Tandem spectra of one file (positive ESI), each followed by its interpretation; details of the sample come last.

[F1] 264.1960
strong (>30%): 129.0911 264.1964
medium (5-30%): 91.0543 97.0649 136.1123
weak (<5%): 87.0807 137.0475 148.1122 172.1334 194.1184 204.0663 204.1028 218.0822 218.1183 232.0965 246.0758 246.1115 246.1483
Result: Ion formula C16H26NO2+; adduct and structure open. It comes off at 4.5 min.

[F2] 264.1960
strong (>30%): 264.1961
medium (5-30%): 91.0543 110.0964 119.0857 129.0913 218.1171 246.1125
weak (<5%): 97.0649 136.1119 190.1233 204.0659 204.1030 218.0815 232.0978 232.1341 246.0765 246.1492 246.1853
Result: Ion formula C16H26NO2+; adduct and structure open. It comes off at 4.7 min.

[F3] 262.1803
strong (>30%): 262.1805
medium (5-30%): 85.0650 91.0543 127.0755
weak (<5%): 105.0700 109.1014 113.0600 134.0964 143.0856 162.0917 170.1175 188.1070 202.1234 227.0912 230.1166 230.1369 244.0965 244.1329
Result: Ion formula C16H24NO2+; adduct and structure open. It comes off at 4.7 min.

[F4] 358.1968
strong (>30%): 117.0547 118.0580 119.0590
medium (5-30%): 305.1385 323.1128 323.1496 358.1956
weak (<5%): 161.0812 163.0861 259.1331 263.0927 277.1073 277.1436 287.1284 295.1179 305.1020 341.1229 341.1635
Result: No annotation. It comes off at 4.8 min.

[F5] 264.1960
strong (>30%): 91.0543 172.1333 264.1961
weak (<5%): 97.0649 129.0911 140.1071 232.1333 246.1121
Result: Likely formula C16H26NO2 ([M]+, ion C16H26NO2+). It comes off at 4.8 min.
Chance of each structure: COC(=O)CCCCC[N+](C)(C)Cc1ccccc1 as [M]+ (in silico) 0.21; methyl 6-[benzyl(ethyl)amino]hexanoate, CCN(CCCCCC(=O)OC)Cc1ccccc1 as [M+H]+ 0.09; other 0.70

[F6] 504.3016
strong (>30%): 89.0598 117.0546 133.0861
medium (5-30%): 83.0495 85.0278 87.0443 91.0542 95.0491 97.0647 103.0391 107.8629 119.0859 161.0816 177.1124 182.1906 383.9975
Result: Ion formula C21H46NO12+; adduct and structure open. Likely class: Carboxylic acids and derivatives. It comes off at 4.8 min.

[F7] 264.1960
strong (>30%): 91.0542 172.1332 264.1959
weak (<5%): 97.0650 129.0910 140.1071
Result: Ion formula C16H26NO2+; adduct and structure open. It comes off at 4.9 min.

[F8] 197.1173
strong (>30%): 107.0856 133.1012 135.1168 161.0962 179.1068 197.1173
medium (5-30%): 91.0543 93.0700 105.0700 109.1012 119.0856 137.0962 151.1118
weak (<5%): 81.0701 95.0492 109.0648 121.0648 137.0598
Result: [M+H]+ of Loliolide (C11H16O3); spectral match. CC1(C)CC(O)CC2(C)OC(=O)C=C12. Class: Organoheterocyclic compounds / Benzofurans. It comes off at 4.9 min.

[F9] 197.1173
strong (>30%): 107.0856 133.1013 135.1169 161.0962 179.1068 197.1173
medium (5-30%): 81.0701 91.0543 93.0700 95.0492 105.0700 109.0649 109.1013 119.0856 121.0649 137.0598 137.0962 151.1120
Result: Level 2: Loliolide | C11H16O3 | [M+H]+ | CC1(C)CC(O)CC2(C)OC(=O)C=C12 Stereochemistry is not determined. (Benzofurans). It comes off at 5.0 min.

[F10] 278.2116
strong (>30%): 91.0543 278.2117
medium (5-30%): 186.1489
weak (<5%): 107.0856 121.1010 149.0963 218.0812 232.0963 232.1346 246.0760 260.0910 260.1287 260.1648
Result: Likely formula C17H28NO2 ([M]+, ion C17H28NO2+). It comes off at 5.1 min.
Chance of each structure: C[N+](C)(CCCCCCCC(=O)O)Cc1ccccc1 as [M]+ (in silico) 0.18; 10-(benzylamino)decanoic acid, O=C(O)CCCCCCCCCNCc1ccccc1 as [M+H]+ 0.04; other 0.78

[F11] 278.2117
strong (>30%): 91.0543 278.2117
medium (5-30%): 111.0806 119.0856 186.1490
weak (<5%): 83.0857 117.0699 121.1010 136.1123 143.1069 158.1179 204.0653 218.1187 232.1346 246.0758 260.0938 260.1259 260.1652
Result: Ion formula C17H28NO2+; adduct and structure open. It comes off at 5.1 min.
Chance of each structure: C[N+](C)(CCCCCCCC(=O)O)Cc1ccccc1 as [M]+ (in silico) 0.11; 10-(benzylamino)decanoic acid, O=C(O)CCCCCCCCCNCc1ccccc1 as [M+H]+ 0.05; other 0.84

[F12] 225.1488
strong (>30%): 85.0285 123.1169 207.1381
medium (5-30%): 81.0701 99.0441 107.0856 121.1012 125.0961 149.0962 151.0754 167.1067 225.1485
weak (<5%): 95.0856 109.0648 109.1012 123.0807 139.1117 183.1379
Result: Likely formula C13H20O3 ([M+H]+, ion C13H21O3+). It comes off at 5.2 min.

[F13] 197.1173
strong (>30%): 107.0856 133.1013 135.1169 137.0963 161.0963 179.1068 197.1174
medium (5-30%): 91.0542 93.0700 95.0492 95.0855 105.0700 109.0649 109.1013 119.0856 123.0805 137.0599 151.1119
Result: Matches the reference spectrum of Loliolide. Formula C11H16O3, ion [M+H]+, structure CC1(C)CC(O)CC2(C)OC(=O)C=C12. (Organoheterocyclic compounds > Benzofurans). It comes off at 5.2 min.

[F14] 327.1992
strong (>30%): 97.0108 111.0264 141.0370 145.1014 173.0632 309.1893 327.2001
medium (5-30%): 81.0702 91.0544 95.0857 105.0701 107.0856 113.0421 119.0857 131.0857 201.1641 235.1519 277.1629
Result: Ion formula C18H31O3S+; adduct and structure open. It comes off at 5.4 min.

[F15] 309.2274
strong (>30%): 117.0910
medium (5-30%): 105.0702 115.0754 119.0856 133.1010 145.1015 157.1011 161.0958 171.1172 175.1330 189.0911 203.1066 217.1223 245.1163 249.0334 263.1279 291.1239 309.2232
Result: Likely formula C15H32O6 ([M+H]+, ion C15H33O6+). It comes off at 5.5 min.

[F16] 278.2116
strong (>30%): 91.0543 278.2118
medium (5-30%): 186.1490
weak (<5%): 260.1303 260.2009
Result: Likely formula C17H28NO2 ([M]+, ion C17H28NO2+). It comes off at 5.6 min.
Chance of each structure: C[N+](C)(CCCCCCCC(=O)O)Cc1ccccc1 as [M]+ (in silico) 0.18; 10-(benzylamino)decanoic acid, O=C(O)CCCCCCCCCNCc1ccccc1 as [M+H]+ 0.04; other 0.78

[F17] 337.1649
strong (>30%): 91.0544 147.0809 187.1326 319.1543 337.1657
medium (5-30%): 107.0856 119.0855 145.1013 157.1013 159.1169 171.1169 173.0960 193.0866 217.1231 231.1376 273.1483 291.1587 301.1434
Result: Likely formula C18H24O6 ([M+H]+, ion C18H25O6+). It comes off at 5.6 min.

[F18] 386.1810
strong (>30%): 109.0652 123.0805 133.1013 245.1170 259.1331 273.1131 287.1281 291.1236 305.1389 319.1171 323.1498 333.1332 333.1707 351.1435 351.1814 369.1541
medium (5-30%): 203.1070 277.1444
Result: Likely formula C18H24O8 ([M+NH4]+, ion C18H28NO8+). It comes off at 5.7 min.

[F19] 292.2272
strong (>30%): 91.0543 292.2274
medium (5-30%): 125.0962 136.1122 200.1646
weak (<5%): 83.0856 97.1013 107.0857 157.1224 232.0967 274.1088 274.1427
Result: Likely formula C18H30NO2 ([M]+, ion C18H30NO2+). It comes off at 5.7 min.

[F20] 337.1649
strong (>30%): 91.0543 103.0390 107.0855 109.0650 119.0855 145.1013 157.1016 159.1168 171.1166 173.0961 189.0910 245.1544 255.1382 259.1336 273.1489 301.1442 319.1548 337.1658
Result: Ion formula C18H25O6+; adduct and structure open. It comes off at 5.9 min.

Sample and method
Source given for the study: environmental samples
MS platform: Q Exactive
Study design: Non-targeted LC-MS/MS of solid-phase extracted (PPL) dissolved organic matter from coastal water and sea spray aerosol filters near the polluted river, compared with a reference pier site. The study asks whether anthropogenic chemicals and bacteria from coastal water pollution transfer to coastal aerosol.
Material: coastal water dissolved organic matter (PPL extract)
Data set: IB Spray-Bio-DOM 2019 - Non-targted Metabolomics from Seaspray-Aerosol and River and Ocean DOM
